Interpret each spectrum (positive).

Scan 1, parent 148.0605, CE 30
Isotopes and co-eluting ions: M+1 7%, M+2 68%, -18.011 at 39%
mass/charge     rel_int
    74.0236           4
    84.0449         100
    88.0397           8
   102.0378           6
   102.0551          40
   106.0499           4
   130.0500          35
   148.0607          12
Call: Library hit: glutamic acid; C5H9NO4; [M+H]+; NC(CCC(=O)O)C(=O)O. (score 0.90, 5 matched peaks). Retention time: 1.3 min.
Peaks:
  148.0607 = C5H10NO4+ (precursor)
  130.0500 = C5H8NO3+ loss of H2O
  102.0551 = C4H8NO2+ loss of CH2O2
  84.0449 = C4H6NO+ loss of CH2O2 + H2O

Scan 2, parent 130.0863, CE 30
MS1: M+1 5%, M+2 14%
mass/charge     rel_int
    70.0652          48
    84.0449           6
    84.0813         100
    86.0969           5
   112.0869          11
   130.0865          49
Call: Ion formula C6H12NO2+; adduct and structure open. Class: Carboxylic acids and derivatives. Confidence 1.00. Retention time: 1.3 min.
Peaks:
  130.0865 = C6H12NO2+ (precursor)
  86.0969 = C5H12N+ loss of CO2
  84.0813 = C5H10N+ loss of CH2O2
  84.0449 = C4H6NO+ loss of C2H6O
  70.0652 = C4H8N+ loss of C2H4O2

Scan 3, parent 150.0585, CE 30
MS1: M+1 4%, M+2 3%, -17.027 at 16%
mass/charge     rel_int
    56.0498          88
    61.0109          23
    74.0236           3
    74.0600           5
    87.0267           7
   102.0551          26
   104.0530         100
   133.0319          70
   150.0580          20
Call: Neutral formula C5H11NO2S ([M+H]+); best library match Methionine, SMILES CSCCC(N)C(=O)O. Retention time: 1.4 min.
Peaks:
  150.0580 = C5H12NO2S+ (precursor)
  133.0319 = C5H9O2S+ loss of NH3
  104.0530 = C4H10NS+ loss of CH2O2
  102.0551 = C4H8NO2+ loss of CH4S
  87.0267 = C4H7S+ loss of CH5NO2
  74.0600 = C3H8NO+ loss of C2H4OS
  74.0236 = C2H4NO2+ loss of C3H8S
  61.0109 = C2H5S+ loss of C3H7NO2
  56.0498 = C3H6N+ loss of C2H6O2S

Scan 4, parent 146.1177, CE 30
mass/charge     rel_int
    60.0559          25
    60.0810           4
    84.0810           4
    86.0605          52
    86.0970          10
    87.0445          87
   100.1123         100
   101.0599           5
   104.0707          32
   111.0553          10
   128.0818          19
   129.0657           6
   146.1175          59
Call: Ion formula C7H16NO2+; adduct and structure open. Confidence 1.00. Retention time: 1.3 min.
Peaks:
  146.1175 = C7H16NO2+ (precursor)
  104.0707 = C4H10NO2+ loss of C3H6
  101.0599 = C5H9O2+ loss of C2H7N
  100.1123 = C6H14N+ loss of CH2O2
  87.0445 = C4H7O2+ loss of C3H9N
  86.0970 = C5H12N+ loss of C2H4O2
  86.0605 = C4H8NO+ loss of C3H8O
  60.0810 = C3H10N+ loss of C4H6O2

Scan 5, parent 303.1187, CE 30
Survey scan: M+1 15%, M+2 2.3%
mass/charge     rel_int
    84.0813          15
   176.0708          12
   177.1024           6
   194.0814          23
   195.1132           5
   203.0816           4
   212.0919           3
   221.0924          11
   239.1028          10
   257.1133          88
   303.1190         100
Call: Ion formula C12H19N2O7+; adduct and structure open. Class: Carboxylic acids and derivatives. Confidence 1.00. Retention time: 1.3 min.
Peaks:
  303.1190 = C12H19N2O7+ (precursor)
  257.1133 = C11H17N2O5+ loss of CH2O2
  239.1028 = C11H15N2O4+ loss of CH2O2 + H2O
  221.0924 = C11H13N2O3+ loss of CH6O4
  203.0816 = C11H11N2O2+
  195.1132 = C10H15N2O2+
  194.0814 = C10H12NO3+
  177.1024 = C10H13N2O+
  176.0708 = C10H10NO2+
  84.0813 = C5H10N+

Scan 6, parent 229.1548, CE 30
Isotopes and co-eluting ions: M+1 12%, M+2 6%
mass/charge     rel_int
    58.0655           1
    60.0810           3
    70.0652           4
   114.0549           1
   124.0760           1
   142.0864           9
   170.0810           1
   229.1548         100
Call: Ion formula C11H21N2O3+; adduct and structure open. Class: Carboxylic acids and derivatives. Confidence 0.99. Retention time: 1.5 min.
Peaks:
  229.1548 = C11H21N2O3+ (precursor)
  170.0810 = C8H12NO3+ loss of C3H9N
  142.0864 = C7H12NO2+ loss of C4H9NO
  124.0760 = C7H10NO+
  114.0549 = C5H8NO2+
  70.0652 = C4H8N+
  60.0810 = C3H10N+
  58.0655 = C3H8N+

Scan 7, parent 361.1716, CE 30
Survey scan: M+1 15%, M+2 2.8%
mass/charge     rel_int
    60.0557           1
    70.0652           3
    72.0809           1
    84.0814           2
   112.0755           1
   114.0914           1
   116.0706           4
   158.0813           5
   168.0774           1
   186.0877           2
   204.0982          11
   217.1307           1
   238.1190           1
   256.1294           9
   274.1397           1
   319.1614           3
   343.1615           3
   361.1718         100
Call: Likely formula C14H24N4O7 ([M+H]+, ion C14H25N4O7+). Class: Carboxylic acids and derivatives. Confidence 0.81. Retention time: 1.3 min.
Peaks:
  361.1718 = C14H25N4O7+ (precursor)
  343.1615 = C14H23N4O6+ loss of H2O
  319.1614 = C12H23N4O6+ loss of C2H2O
  274.1397 = C11H20N3O5+ loss of C3H5NO2
  256.1294 = C11H18N3O4+
  238.1190 = C11H16N3O3+
  204.0982 = C7H14N3O4+
  186.0877 = C7H12N3O3+
  168.0774 = C7H10N3O2+
  158.0813 = C7H12NO3+
  116.0706 = C5H10NO2+
  114.0914 = C6H12NO+
  112.0755 = C6H10NO+
  84.0814 = C5H10N+
  72.0809 = C4H10N+
  70.0652 = C4H8N+
Chance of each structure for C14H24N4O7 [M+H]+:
  CC(=O)NC(CCCN=C1NC(=O)C(CC(O)C(O)CO)N1)C(=O)O (in silico) (13%)
  CC(=O)NC(CCCN=C1NC(C)(O)C(O)C(C)(C(=O)O)N1)C(=O)O (7%)
  none of these (80%)

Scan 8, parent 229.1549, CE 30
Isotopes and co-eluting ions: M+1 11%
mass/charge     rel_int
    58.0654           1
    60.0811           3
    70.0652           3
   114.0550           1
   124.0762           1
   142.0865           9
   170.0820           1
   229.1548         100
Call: Ion formula C11H21N2O3+; adduct and structure open. Class: Carboxylic acids and derivatives. Possibly formed in the source. Confidence 0.99. Retention time: 1.3 min.
Peaks:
  229.1548 = C11H21N2O3+ (precursor)
  170.0820 = C8H12NO3+ loss of C3H9N
  142.0865 = C7H12NO2+ loss of C4H9NO
  124.0762 = C7H10NO+
  114.0550 = C5H8NO2+
  70.0652 = C4H8N+
  60.0811 = C3H10N+
  58.0654 = C3H8N+

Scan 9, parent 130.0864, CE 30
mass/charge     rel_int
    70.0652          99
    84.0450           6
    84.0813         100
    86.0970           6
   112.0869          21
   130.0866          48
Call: Likely formula C6H11NO2 ([M+H]+, ion C6H12NO2+). Class: Carboxylic acids and derivatives. Confidence 0.93. Retention time: 1.4 min.
Peaks:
  130.0866 = C6H12NO2+ (precursor)
  86.0970 = C5H12N+ loss of CO2
  84.0813 = C5H10N+ loss of CH2O2
  84.0450 = C4H6NO+ loss of C2H6O
  70.0652 = C4H8N+ loss of C2H4O2
Chance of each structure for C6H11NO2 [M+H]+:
  Pipecolic acid, O=C(O)C1CCCCN1 (29%)
  none of these (71%)

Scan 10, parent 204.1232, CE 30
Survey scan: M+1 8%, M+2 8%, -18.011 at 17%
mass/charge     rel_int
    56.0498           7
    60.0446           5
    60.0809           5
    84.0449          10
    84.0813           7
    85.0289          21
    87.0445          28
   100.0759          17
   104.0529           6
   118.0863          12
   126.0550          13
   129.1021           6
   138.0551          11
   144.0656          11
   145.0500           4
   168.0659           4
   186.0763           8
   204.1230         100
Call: Ion formula C9H18NO4+; adduct and structure open. Confidence 0.96. Retention time: 1.3 min.
Peaks:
  204.1230 = C9H18NO4+ (precursor)
  145.0500 = C6H9O4+ loss of C3H9N
  144.0656 = C6H10NO3+ loss of C3H8O
  138.0551 = C7H8NO2+ loss of C2H10O2
  126.0550 = C6H8NO2+ loss of C3H10O2
  118.0863 = C5H12NO2+ loss of C4H6O2
  100.0759 = C5H10NO+
  87.0445 = C4H7O2+
  85.0289 = C4H5O2+
  84.0813 = C5H10N+
  84.0449 = C4H6NO+
  60.0809 = C3H10N+
  60.0446 = C2H6NO+
  56.0498 = C3H6N+

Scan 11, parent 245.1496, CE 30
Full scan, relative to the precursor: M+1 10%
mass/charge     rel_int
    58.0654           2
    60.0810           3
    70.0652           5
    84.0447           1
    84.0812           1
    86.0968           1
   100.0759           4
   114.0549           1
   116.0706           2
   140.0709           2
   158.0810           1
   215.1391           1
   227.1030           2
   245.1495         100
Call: Ion formula C11H21N2O4+; adduct and structure open. Class: Carboxylic acids and derivatives. Confidence 0.98. Retention time: 1.5 min.
Peaks:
  245.1495 = C11H21N2O4+ (precursor)
  215.1391 = C10H19N2O3+ loss of CH2O
  158.0810 = C7H12NO3+ loss of C4H9NO
  140.0709 = C7H10NO2+
  116.0706 = C5H10NO2+
  114.0549 = C5H8NO2+
  100.0759 = C5H10NO+
  86.0968 = C5H12N+
  84.0812 = C5H10N+
  84.0447 = C4H6NO+
  70.0652 = C4H8N+
  60.0810 = C3H10N+
  58.0654 = C3H8N+

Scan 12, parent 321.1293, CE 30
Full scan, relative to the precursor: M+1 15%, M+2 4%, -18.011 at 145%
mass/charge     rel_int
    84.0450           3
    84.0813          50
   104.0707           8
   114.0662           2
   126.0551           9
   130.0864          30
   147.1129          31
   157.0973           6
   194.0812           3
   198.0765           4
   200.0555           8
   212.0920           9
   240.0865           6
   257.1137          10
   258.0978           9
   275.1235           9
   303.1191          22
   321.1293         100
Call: Likely formula C12H20N2O8 ([M+H]+, ion C12H21N2O8+). Class: Carboxylic acids and derivatives. Confidence 0.99. Retention time: 1.3 min.
Peaks:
  321.1293 = C12H21N2O8+ (precursor)
  303.1191 = C12H19N2O7+ loss of H2O
  275.1235 = C11H19N2O6+ loss of CH2O2
  258.0978 = C11H16NO6+ loss of CH5NO2
  257.1137 = C11H17N2O5+ loss of CH2O2 + H2O
  240.0865 = C11H14NO5+ loss of CH7NO3
  212.0920 = C10H14NO4+
  200.0555 = C8H10NO5+
  198.0765 = C9H12NO4+
  194.0812 = C10H12NO3+
  157.0973 = C7H13N2O2+
  147.1129 = C6H15N2O2+
  130.0864 = C6H12NO2+
  126.0551 = C6H8NO2+
  104.0707 = C4H10NO2+
  84.0813 = C5H10N+
  84.0450 = C4H6NO+
Chance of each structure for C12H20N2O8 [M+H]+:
  NC(CCCCNC(=O)C(O)(CC(=O)O)CC(=O)O)C(=O)O (16%)
  NCCCCC(NC(=O)C(O)(CC(=O)O)CC(=O)O)C(=O)O (in silico) (3%)
  NCCCCC(N)C(=O)OC(=O)CC(O)(CC(=O)O)C(=O)O (3%)
  NC(CCCCNC(=O)CC(O)(CC(=O)O)C(=O)O)C(=O)O (in silico) (3%)
  none of these (75%)

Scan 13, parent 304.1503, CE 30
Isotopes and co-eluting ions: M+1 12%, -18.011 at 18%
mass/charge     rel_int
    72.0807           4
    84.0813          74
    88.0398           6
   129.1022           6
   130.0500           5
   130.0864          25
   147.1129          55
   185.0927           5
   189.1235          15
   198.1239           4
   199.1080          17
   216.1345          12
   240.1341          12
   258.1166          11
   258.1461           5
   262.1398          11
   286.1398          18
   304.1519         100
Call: Likely formula C12H21N3O6 ([M+H]+, ion C12H22N3O6+). Class: Carboxylic acids and derivatives. Confidence 0.98. Retention time: 1.3 min.
Peaks:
  304.1519 = C12H22N3O6+ (precursor)
  286.1398 = C12H20N3O5+ loss of H2O
  262.1398 = C10H20N3O5+ loss of C2H2O
  240.1341 = C11H18N3O3+ loss of CH2O2 + H2O
  216.1345 = C9H18N3O3+ loss of C3H4O3
  199.1080 = C9H15N2O3+
  198.1239 = C9H16N3O2+
  189.1235 = C8H17N2O3+
  185.0927 = C8H13N2O3+
  147.1129 = C6H15N2O2+
  130.0864 = C6H12NO2+
  130.0500 = C5H8NO3+
  129.1022 = C6H13N2O+
  88.0398 = C3H6NO2+
  84.0813 = C5H10N+
  72.0807 = C4H10N+

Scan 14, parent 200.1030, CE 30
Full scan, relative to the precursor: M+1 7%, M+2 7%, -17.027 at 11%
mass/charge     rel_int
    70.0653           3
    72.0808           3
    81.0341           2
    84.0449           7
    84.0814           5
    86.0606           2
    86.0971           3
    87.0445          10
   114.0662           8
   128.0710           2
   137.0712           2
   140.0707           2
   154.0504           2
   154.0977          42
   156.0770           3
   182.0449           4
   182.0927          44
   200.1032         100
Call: Likely formula C8H13N3O3 ([M+H]+, ion C8H14N3O3+). Confidence 0.75. Retention time: 1.5 min.
Peaks:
  200.1032 = C8H14N3O3+ (precursor)
  182.0927 = C8H12N3O2+ loss of H2O
  156.0770 = C6H10N3O2+ loss of C2H4O
  154.0977 = C7H12N3O+ loss of CH2O2
  154.0504 = C7H8NO3+ loss of CH6N2
  140.0707 = C7H10NO2+ loss of CH4N2O
  137.0712 = C7H9N2O+ loss of CH5NO2
  128.0710 = C6H10NO2+ loss of C2H4N2O
  114.0662 = C4H8N3O+ loss of C4H6O2
  87.0445 = C4H7O2+
  86.0971 = C5H12N+
  86.0606 = C4H8NO+
  84.0814 = C5H10N+
  84.0449 = C4H6NO+
  81.0341 = C5H5O+
  72.0808 = C4H10N+
  70.0653 = C4H8N+

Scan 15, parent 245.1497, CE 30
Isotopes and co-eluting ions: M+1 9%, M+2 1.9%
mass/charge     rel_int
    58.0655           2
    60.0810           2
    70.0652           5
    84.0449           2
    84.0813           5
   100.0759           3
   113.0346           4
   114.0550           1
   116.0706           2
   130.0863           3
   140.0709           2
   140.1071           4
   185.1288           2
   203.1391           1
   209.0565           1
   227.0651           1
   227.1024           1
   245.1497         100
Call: Ion formula C11H21N2O4+; adduct and structure open. Class: Carboxylic acids and derivatives. Confidence 1.00. Retention time: 1.3 min.
Peaks:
  245.1497 = C11H21N2O4+ (precursor)
  203.1391 = C9H19N2O3+ loss of C2H2O
  185.1288 = C9H17N2O2+ loss of C2H4O2
  140.1071 = C8H14NO+
  140.0709 = C7H10NO2+
  130.0863 = C6H12NO2+
  116.0706 = C5H10NO2+
  114.0550 = C5H8NO2+
  113.0346 = C4H5N2O2+
  100.0759 = C5H10NO+
  84.0813 = C5H10N+
  84.0449 = C4H6NO+
  70.0652 = C4H8N+
  60.0810 = C3H10N+
  58.0655 = C3H8N+

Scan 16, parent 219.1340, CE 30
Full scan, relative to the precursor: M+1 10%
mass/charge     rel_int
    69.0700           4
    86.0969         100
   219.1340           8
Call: Likely formula C9H18N2O4 ([M+H]+, ion C9H19N2O4+). Class: Carboxylic acids and derivatives. Confidence 0.99. Retention time: 1.5 min.
Peaks:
  219.1340 = C9H19N2O4+ (precursor)
  86.0969 = C5H12N+
Chance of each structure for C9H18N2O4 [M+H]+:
  isoleucylserine, CCC(C)C(N)C(=O)NC(CO)C(=O)O (19%)
  none of these (81%)

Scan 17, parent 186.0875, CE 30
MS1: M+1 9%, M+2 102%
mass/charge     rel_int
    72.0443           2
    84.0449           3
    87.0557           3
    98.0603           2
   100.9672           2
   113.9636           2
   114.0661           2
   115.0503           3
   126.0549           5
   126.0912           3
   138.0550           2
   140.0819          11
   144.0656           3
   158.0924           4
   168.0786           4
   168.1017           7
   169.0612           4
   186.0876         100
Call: Ion formula C7H12N3O3+; adduct and structure open. Confidence 0.98. Retention time: 1.3 min.
Peaks:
  186.0876 = C7H12N3O3+ (precursor)
  169.0612 = C7H9N2O3+ loss of NH3
  158.0924 = C6H12N3O2+ loss of CO
  144.0656 = C6H10NO3+ loss of CH2N2
  140.0819 = C6H10N3O+ loss of CH2O2
  126.0549 = C6H8NO2+ loss of CH4N2O
  115.0503 = C4H7N2O2+ loss of C3H5NO
  114.0661 = C4H8N3O+ loss of C3H4O2
  98.0603 = C5H8NO+ loss of C2H4N2O2
  87.0557 = C3H7N2O+ loss of C4H5NO2
  84.0449 = C4H6NO+
  72.0443 = C3H6NO+

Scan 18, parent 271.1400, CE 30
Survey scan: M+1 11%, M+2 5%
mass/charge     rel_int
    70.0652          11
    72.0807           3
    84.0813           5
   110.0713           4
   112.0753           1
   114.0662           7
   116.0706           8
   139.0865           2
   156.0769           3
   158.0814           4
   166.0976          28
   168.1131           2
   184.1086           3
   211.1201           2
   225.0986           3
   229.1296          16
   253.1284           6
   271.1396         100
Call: Likely formula C11H18N4O4 ([M+H]+, ion C11H19N4O4+). Class: Carboxylic acids and derivatives. Confidence 0.96. Retention time: 1.5 min.
Peaks:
  271.1396 = C11H19N4O4+ (precursor)
  229.1296 = C9H17N4O3+ loss of C2H2O
  225.0986 = C9H13N4O3+ loss of C2H6O
  184.1086 = C8H14N3O2+ loss of C3H5NO2
  168.1131 = C8H14N3O+
  166.0976 = C8H12N3O+
  158.0814 = C7H12NO3+
  156.0769 = C6H10N3O2+
  139.0865 = C7H11N2O+
  116.0706 = C5H10NO2+
  114.0662 = C4H8N3O+
  112.0753 = C6H10NO+
  110.0713 = C5H8N3+
  84.0813 = C5H10N+
  72.0807 = C4H10N+
  70.0652 = C4H8N+
Chance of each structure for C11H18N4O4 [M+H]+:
  CC(=O)NC(CCCN=C1NC(=O)C(C)N1)C(=O)O (in silico) (20%)
  none of these (80%)

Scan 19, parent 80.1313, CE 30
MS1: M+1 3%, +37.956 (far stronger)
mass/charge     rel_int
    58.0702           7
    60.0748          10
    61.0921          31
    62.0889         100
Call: No annotation. Retention time: 1.3 min.

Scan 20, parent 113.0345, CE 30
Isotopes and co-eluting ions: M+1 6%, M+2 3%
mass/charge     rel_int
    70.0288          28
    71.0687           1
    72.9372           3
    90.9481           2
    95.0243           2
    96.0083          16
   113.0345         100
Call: [M+H]+, C4H4N2O2, c1(=O)[nH]ccc(=O)[nH]1, Uracil [level 2]. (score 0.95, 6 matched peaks). Retention time: 1.3 min.
Peaks:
  113.0345 = C4H5N2O2+ (precursor)
  96.0083 = C4H2NO2+ loss of NH3
  95.0243 = C4H3N2O+ loss of H2O
  70.0288 = C3H4NO+ loss of HNCO

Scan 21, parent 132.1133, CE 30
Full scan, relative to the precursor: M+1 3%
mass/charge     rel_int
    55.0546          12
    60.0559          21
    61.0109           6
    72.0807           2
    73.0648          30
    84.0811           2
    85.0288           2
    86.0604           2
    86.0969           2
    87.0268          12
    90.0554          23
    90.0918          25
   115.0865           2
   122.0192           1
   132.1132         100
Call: Likely formula C5H13N3O ([M+H]+, ion C5H14N3O+). Class: Organonitrogen compounds. Confidence 0.99. Retention time: 1.3 min.
Peaks:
  132.1132 = C5H14N3O+ (precursor)
  115.0865 = C5H11N2O+ loss of NH3
  90.0918 = C4H12NO+ loss of CH2N2
  86.0604 = C4H8NO+ loss of CH6N2
  73.0648 = C4H9O+ loss of CH5N3
  72.0807 = C4H10N+ loss of CH4N2O
  55.0546 = C4H7+ loss of CH7N3O
Chance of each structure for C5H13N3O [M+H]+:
  4-Guanidino-1-butanol, N=C(N)NCCCCO (49%)
  none of these (51%)

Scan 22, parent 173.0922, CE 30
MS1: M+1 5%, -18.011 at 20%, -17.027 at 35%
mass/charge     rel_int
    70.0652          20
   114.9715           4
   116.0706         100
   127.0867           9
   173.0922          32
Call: Glycyl-L-proline, NCC(=O)N1CCCC1C(=O)O or a close isomer (C7H12N2O3, [M+H]+). Class: Carboxylic acids and derivatives. Confidence 0.90. Retention time: 1.3 min.
Peaks:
  173.0922 = C7H13N2O3+ (precursor)
  127.0867 = C6H11N2O+ loss of CH2O2
  116.0706 = C5H10NO2+ loss of C2H3NO
  70.0652 = C4H8N+
Chance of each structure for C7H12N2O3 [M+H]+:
  Glycyl-L-proline, NCC(=O)N1CCCC1C(=O)O (90%)
  none of these (10%)

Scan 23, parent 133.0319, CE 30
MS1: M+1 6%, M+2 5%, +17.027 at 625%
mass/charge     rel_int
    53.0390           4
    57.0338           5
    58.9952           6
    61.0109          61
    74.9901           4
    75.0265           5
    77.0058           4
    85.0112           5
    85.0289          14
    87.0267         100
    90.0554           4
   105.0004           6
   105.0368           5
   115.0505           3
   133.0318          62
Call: Ion formula C5H9O2S+; adduct and structure open. Class: Lactones. Confidence 1.00. Retention time: 1.3 min.
Peaks:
  133.0318 = C5H9O2S+ (precursor)
  105.0368 = C4H9OS+ loss of CO
  105.0004 = C3H5O2S+ loss of C2H4
  87.0267 = C4H7S+ loss of CH2O2
  85.0289 = C4H5O2+ loss of CH4S
  85.0112 = C4H5S+ loss of CH4O2
  75.0265 = C3H7S+ loss of C2H2O2
  74.9901 = C2H3OS+ loss of C3H6O
  61.0109 = C2H5S+ loss of C3H4O2
  58.9952 = C2H3S+ loss of C3H6O2
  57.0338 = C3H5O+ loss of C2H4OS

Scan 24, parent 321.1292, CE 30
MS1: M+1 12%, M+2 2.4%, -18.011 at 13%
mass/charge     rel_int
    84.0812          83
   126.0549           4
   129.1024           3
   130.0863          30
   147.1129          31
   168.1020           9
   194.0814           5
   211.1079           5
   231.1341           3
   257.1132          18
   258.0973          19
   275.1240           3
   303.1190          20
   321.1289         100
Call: Likely formula C12H20N2O8 ([M+H]+, ion C12H21N2O8+). Confidence 0.99. Retention time: 1.4 min.
Peaks:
  321.1289 = C12H21N2O8+ (precursor)
  303.1190 = C12H19N2O7+ loss of H2O
  258.0973 = C11H16NO6+ loss of CH5NO2
  257.1132 = C11H17N2O5+ loss of CH2O2 + H2O
  231.1341 = C10H19N2O4+ loss of C2H2O4
  211.1079 = C10H15N2O3+
  194.0814 = C10H12NO3+
  168.1020 = C9H14NO2+
  147.1129 = C6H15N2O2+
  130.0863 = C6H12NO2+
  126.0549 = C6H8NO2+
  84.0812 = C5H10N+
Chance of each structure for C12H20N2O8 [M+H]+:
  NC(CCCCNC(=O)C(O)(CC(=O)O)CC(=O)O)C(=O)O (16%)
  NCCCCC(NC(=O)C(O)(CC(=O)O)CC(=O)O)C(=O)O (in silico) (3%)
  NCCCCC(N)C(=O)OC(=O)CC(O)(CC(=O)O)C(=O)O (3%)
  NC(CCCCNC(=O)CC(O)(CC(=O)O)C(=O)O)C(=O)O (in silico) (3%)
  none of these (75%)

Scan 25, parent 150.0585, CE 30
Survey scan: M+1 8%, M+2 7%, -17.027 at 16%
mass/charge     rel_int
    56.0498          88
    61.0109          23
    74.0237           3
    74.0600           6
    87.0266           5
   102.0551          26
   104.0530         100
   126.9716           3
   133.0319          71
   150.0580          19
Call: C5H11NO2S, seen as [M+H]+. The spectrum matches Methionine, C(CC(N)C(=O)O)SC (MSI level 2). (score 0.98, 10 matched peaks). Retention time: 1.5 min.
Peaks:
  150.0580 = C5H12NO2S+ (precursor)
  133.0319 = C5H9O2S+ loss of NH3
  104.0530 = C4H10NS+ loss of CH2O2
  102.0551 = C4H8NO2+ loss of CH4S
  87.0266 = C4H7S+ loss of CH5NO2
  74.0600 = C3H8NO+ loss of C2H4OS
  74.0237 = C2H4NO2+ loss of C3H8S
  61.0109 = C2H5S+ loss of C3H7NO2
  56.0498 = C3H6N+ loss of C2H6O2S

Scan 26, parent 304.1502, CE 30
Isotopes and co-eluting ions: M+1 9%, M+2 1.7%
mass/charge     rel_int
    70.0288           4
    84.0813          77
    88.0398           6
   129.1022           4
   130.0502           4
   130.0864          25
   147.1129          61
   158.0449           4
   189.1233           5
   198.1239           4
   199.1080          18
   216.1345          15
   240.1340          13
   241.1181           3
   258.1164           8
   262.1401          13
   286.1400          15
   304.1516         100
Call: Likely formula C12H21N3O6 ([M+H]+, ion C12H22N3O6+). Confidence 0.99. Retention time: 1.3 min.
Peaks:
  304.1516 = C12H22N3O6+ (precursor)
  286.1400 = C12H20N3O5+ loss of H2O
  262.1401 = C10H20N3O5+ loss of C2H2O
  241.1181 = C11H17N2O4+ loss of CH5NO2
  240.1340 = C11H18N3O3+ loss of CH2O2 + H2O
  216.1345 = C9H18N3O3+ loss of C3H4O3
  199.1080 = C9H15N2O3+
  198.1239 = C9H16N3O2+
  189.1233 = C8H17N2O3+
  158.0449 = C6H8NO4+
  147.1129 = C6H15N2O2+
  130.0864 = C6H12NO2+
  130.0502 = C5H8NO3+
  129.1022 = C6H13N2O+
  88.0398 = C3H6NO2+
  84.0813 = C5H10N+
  70.0288 = C3H4NO+

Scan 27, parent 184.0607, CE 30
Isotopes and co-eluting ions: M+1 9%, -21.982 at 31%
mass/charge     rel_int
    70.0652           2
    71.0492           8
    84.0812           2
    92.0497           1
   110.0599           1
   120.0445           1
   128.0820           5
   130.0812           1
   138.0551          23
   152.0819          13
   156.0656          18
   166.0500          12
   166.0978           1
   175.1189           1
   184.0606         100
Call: Likely formula C8H9NO4 ([M+H]+, ion C8H10NO4+). Confidence 0.91. Retention time: 1.4 min.
Peaks:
  184.0606 = C8H10NO4+ (precursor)
  166.0500 = C8H8NO3+ loss of H2O
  156.0656 = C7H10NO3+ loss of CO
  138.0551 = C7H8NO2+ loss of CH2O2
  120.0445 = C7H6NO+ loss of CH2O2 + H2O
  84.0812 = C5H10N+ loss of C3O4
  71.0492 = C4H7O+
  70.0652 = C4H8N+

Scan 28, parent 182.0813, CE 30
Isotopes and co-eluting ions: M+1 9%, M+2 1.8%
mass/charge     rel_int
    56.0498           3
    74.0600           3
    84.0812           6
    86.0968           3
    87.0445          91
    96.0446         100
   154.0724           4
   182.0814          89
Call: Ion formula C9H12NO3+; adduct and structure open. Confidence 0.98. Retention time: 1.4 min.
Peaks:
  182.0814 = C9H12NO3+ (precursor)
  96.0446 = C5H6NO+ loss of C4H6O2
  87.0445 = C4H7O2+ loss of C5H5NO
  84.0812 = C5H10N+ loss of C4H2O3
Chance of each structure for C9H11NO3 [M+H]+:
  4-(4-oxo-1-pyridinyl)butanoic acid, O=C(O)CCCn1ccc(=O)cc1 (37%)
  O=C([O-])CCC[n+]1cccc(O)c1 (in silico) (3%)
  none of these (60%)

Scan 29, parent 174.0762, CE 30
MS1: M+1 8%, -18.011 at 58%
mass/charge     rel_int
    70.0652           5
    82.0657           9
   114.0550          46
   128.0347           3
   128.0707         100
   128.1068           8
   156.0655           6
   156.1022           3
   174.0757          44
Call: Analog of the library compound (CC(NC(CC(=O)O)C(=O)O)C(=O)O); mass difference -31.9898, -O2. Formula C7H11NO4, [M+H]+. Most simply two oxygens fewer, position undetermined. The link is tentative. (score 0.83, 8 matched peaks). Retention time: 1.3 min.
Peaks:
  174.0757 = C7H12NO4+ (precursor)
  156.0655 = C7H10NO3+ loss of H2O
  128.0707 = C6H10NO2+ loss of CH2O2
  114.0550 = C5H8NO2+ loss of C2H4O2
  82.0657 = C5H8N+ loss of C2H4O4
  70.0652 = C4H8N+

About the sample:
Mass spectrometer: Thermo Q Exactive Orbitrap
Preparation in this study: Intestinal contents lysed in acetonitrile/methanol/ammonium bicarbonate, proteins precipitated with methanol, dried and reconstituted; RPLC positive mode on Hypersil Gold C18, Q Exactive HF Orbitrap, 30 min gradient.
Study design: Mouse intestinal contents were profiled by untargeted metabolomics to see how enterotoxigenic Bacteroides fragilis and its toxin BFT change the gut metabolome.
Run type: pooled QC
Sample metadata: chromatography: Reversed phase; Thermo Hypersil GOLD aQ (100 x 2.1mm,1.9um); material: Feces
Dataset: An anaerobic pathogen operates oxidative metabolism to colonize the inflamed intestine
